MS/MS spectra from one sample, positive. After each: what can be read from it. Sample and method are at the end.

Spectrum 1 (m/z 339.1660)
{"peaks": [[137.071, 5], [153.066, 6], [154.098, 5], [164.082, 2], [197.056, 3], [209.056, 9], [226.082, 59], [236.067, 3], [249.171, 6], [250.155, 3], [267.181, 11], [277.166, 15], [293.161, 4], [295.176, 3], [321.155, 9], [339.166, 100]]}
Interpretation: Peaks explained: 277.166 C14H21N4O2+, 267.181 C13H23N4O2+, 249.171 C13H21N4O+, 226.082 C9H12N3O4+, 209.056 C9H9N2O4+, 153.066 C7H9N2O2+. Best ion formula, uncertain: C15H23N4O5+. Estimated probability 0.81. RT = 2.4 min

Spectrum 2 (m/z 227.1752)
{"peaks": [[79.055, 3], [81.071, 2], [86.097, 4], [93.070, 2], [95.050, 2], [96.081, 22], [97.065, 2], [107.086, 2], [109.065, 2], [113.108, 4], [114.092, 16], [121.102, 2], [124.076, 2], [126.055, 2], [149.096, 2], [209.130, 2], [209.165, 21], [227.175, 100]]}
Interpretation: Main product ions: 209.165 C12H21N2O+, 114.092 C6H12NO+, 96.081 C6H10N+. Ion formula C12H23N2O2+; adduct and structure open. Estimated probability 1.00. RT = 2.4 min

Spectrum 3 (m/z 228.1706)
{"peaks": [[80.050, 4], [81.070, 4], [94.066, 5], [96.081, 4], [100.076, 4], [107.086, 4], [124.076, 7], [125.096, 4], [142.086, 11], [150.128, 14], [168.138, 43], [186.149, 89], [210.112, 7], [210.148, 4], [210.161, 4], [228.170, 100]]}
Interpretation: Fragments: 186.149 C10H20NO2+, 168.138 C10H18NO+. Best ion formula, uncertain: C11H22N3O2+. Estimated probability 0.80. RT = 2.6 min

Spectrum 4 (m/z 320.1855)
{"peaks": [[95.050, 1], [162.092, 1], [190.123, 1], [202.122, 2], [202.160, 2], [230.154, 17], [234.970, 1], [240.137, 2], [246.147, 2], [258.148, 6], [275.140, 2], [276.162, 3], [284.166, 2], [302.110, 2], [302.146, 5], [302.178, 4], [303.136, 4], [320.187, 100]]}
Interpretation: Main product ions: 258.148 C16H20NO2+, 230.154 C15H20NO+, 202.160 C14H20N+, 202.122 C13H16NO+. Ion formula C18H26NO4+; adduct and structure open. Estimated probability 0.99. RT = 2.7 min

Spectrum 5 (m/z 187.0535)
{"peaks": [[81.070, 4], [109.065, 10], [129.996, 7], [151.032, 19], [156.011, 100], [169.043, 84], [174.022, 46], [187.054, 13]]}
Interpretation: Ion C7H11N2O2S+, likely [M+H]+ of C7H10N2O2S; structure open. Class: Azoles. Estimated probability 0.99. RT = 2.7 min.
Chance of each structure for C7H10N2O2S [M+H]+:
2-(1-hydroxyethyl)-N-methyl-1,3-thiazole-4-carboxamide, CNC(=O)c1csc(C(C)O)n1 47%
other 53%

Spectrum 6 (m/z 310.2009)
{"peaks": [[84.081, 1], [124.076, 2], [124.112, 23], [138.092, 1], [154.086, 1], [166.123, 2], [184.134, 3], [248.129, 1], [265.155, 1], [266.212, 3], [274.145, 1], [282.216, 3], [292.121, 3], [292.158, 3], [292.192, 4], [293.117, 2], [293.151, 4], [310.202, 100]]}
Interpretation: Best ion formula, uncertain: C17H28NO4+. Estimated probability 0.79. RT = 2.9 min

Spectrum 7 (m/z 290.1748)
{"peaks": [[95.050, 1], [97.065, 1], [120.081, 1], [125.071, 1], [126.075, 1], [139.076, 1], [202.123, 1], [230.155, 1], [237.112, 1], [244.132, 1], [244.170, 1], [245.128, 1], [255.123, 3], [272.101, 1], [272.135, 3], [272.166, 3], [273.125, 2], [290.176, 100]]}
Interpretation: Ion formula C17H24NO3+; adduct and structure open. Estimated probability 0.97. RT = 2.9 min

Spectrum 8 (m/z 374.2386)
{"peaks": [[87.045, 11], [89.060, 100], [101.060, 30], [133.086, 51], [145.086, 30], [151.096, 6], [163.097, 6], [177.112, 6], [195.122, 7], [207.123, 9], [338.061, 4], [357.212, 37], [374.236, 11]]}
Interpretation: Assigned ions: 357.212 C15H33O9+, 89.060 C4H9O2+. Ion C15H36NO9+, likely [M+NH4]+ of C15H32O9; structure open. Class: Glycerolipids. Estimated probability 0.97. RT = 3.0 min.
Chance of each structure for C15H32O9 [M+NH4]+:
1,3-bis[2-[2-(2-hydroxyethoxy)ethoxy]ethoxy]propan-2-ol, OCCOCCOCCOCC(O)COCCOCCOCCO 32%
OCCOCCOCC(COCCOCCO)OCCOCCO 7%
OCCOCCOCCOCCOCCOCCOCC(O)CO 4%
other 57%

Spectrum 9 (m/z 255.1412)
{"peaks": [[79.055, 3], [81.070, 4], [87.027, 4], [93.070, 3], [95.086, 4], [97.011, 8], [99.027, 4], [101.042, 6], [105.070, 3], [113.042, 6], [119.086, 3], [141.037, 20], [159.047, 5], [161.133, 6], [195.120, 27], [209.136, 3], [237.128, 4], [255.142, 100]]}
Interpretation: Ion formula C14H23O2S+; adduct and structure open. Estimated probability 0.99. RT = 3.0 min

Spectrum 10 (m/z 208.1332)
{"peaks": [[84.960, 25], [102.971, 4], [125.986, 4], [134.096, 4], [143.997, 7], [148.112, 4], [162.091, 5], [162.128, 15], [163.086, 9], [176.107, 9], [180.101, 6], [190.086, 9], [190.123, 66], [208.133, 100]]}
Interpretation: Main product ions: 190.123 C12H16NO+, 176.107 C11H14NO+, 162.128 C11H16N+. Ion formula C12H18NO2+; adduct and structure open. Estimated probability 1.00. RT = 3.0 min

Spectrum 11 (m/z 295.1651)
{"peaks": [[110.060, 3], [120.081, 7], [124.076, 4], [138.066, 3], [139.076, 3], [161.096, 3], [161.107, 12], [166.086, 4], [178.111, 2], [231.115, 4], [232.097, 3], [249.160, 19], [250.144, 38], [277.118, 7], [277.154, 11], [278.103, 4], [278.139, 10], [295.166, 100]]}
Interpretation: Fragment formulas: 278.139 C15H20NO4+, 250.144 C14H20NO3+, 249.160 C14H21N2O2+, 161.107 C10H13N2+. Ion formula C15H23N2O4+; adduct and structure open. Estimated probability 0.91. RT = 3.1 min

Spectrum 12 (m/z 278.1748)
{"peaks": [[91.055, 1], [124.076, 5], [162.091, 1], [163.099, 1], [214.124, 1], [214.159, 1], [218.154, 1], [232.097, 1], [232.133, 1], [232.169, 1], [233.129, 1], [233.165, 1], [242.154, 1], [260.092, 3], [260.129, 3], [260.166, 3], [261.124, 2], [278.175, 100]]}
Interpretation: Ion formula C16H24NO3+; adduct and structure open. Estimated probability 1.00. RT = 3.1 min

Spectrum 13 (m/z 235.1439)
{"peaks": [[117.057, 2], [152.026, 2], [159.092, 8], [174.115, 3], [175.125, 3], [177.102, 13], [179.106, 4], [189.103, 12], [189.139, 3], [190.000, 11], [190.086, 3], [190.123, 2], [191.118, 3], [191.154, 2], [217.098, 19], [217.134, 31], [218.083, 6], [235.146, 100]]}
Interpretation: Ion formula C13H19N2O2+; adduct and structure open. Estimated probability 0.98. RT = 3.1 min

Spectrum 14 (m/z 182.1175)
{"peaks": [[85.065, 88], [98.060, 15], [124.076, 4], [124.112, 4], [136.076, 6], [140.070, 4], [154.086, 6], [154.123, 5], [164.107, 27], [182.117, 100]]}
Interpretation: Ion formula C10H16NO2+; adduct and structure open. Estimated probability 1.00. RT = 3.1 min

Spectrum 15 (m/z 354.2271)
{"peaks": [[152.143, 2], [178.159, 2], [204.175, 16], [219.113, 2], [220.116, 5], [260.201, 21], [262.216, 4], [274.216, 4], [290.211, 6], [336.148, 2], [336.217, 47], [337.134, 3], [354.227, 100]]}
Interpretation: Ion C19H32NO5+, likely [M+H]+ of C19H31NO5; structure open. Estimated probability 0.90. RT = 3.2 min

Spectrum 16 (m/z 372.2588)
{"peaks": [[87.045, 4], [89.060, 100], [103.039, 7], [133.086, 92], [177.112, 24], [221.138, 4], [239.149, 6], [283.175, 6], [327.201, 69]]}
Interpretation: Peaks explained: 327.201 C14H31O8+, 89.060 C4H9O2+. Ion C16H38NO8+, likely [M+NH4]+ of C16H34O8; structure open. Estimated probability 0.95. RT = 3.2 min.
Chance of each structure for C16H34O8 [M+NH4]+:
CCOCCOCCOCCOCCOCCOCCOCCO 20%
other 80%

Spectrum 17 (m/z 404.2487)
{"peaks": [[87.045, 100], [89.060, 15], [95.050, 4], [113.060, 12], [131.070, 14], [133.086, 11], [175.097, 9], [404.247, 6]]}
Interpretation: Ion formula C16H38NO10+; adduct and structure open. This ion alone may not settle the call. Estimated probability 0.97. RT = 3.3 min

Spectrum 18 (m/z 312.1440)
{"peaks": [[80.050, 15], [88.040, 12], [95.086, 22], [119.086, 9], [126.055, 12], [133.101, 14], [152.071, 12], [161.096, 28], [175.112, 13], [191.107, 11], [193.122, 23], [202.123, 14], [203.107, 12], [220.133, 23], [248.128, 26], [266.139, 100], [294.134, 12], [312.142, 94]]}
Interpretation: [M+H]+, C15H21NO6, C(=CC(C)C(=O)O)C=C(C)C1CNC(C(=O)O)C1CC(=O)O, 3-Pyrrolidineacetic acid, 2-carboxy-4-[(1Z,3E,5R)-5-carboxy-1-methyl-1,3-hexadien-1-yl]-, (2S,3S,4S)- [level 2]. RT = 3.3 min

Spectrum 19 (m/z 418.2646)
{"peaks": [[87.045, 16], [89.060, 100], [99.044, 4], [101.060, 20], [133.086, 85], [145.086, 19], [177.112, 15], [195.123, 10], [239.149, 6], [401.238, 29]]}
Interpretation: Ion C17H40NO10+, likely [M+NH4]+ of C17H36O10; structure open. Estimated probability 1.00. RT = 3.3 min.
Chance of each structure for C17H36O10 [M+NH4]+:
OCCOCCOCCOCCOCCOCC(O)COCCOCCO (in silico) 8%
OCCOCCOCCOCCOCC(O)COCCOCCOCCO (in silico) 7%
other 85%

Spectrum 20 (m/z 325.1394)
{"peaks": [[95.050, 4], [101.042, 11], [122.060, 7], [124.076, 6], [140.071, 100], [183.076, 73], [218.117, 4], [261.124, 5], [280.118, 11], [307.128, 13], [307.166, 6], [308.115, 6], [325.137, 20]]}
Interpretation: Peaks explained: 280.118 C14H18NO5+, 183.076 C8H11N2O3+, 140.071 C7H10NO2+. Ion C15H21N2O6+, likely [M+H]+ of C15H20N2O6; structure open. Estimated probability 0.84. RT = 3.4 min

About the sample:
Source given for the study: environmental samples
Mass spectrometer: Q Exactive
Setting: coastal seawater pier
Time: 20 h
Dose: 10 ng
Material: seawater extracted on PPL resin
Treatment: xenobiotic mix spike
Storage ph: 7
Title: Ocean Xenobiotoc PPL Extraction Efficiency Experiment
